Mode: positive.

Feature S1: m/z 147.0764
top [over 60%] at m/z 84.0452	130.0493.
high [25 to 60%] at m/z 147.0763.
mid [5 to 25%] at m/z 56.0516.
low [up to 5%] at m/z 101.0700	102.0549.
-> Assigned ions: 130.0493 C5H8NO3+, 84.0452 C4H6NO+. C5H10N2O3, seen as [M+H]+; assigned to Glutamine, NC(=O)CCC(N)C(=O)O. Likely class: Carboxylic acids and derivatives. Confidence 0.91. Retention time: 0.4 min.
Structure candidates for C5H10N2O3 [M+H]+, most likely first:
  0.91 Glutamine, NC(=O)CCC(N)C(=O)O
  0.09 other

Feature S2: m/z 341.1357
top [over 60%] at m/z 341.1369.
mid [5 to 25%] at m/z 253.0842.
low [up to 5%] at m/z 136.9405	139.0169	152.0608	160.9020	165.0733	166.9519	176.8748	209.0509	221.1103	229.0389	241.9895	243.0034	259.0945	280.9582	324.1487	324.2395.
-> No annotation. Retention time: 0.5 min.

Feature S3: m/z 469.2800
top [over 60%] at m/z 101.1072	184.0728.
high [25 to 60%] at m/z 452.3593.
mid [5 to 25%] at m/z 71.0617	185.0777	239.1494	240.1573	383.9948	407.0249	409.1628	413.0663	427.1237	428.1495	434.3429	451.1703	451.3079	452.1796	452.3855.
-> Unassigned. Retention time: 0.9 min.

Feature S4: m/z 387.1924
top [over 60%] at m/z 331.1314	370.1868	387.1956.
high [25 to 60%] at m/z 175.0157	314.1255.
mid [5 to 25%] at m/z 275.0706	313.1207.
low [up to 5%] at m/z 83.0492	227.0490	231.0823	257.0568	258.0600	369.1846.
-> Unknown. Retention time: 0.8 min.

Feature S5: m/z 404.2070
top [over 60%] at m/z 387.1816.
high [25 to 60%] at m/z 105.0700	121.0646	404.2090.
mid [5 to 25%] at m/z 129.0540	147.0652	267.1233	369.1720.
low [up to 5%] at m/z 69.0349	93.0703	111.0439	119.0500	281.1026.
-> Fragments: 387.1816 C22H27O6+, 267.1233 C14H19O5+, 121.0646 C8H9O+, 105.0700 C8H9+. C22H30NO6+; most likely C22H26O6 as [M+NH4]+. No structure assigned. Confidence 0.99. Retention time: 0.5 min.
Structure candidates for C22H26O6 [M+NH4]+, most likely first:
  0.47 Cc1ccc(C2OC3COC(c4ccc(C)cc4)OC3C(C(O)CO)O2)cc1
  0.06 Cc1cccc(C2OC3COC(c4cccc(C)c4)OC3C(C(O)CO)O2)c1
  0.05 Cc1ccccc1C1OC2COC(c3ccccc3C)OC2C(C(O)CO)O1
  0.04 Cc1ccc(C2OCC(C3OC(c4ccc(C)cc4)OC3C(O)CO)O2)cc1
  0.38 other

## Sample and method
Source: Homo sapiens
Sample metadata: method: positive mode QTOF; strain: HuH-7_Lok; medium: delipidated serum DMEM; treatment: BSA-oleic acid; genotype: empty vector; time: 24 hours; dose: 200 uM; material: cells
Study: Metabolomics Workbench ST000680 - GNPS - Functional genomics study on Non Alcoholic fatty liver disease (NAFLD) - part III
Tags: Metabolomics Workbench, ST000680, MS analysis
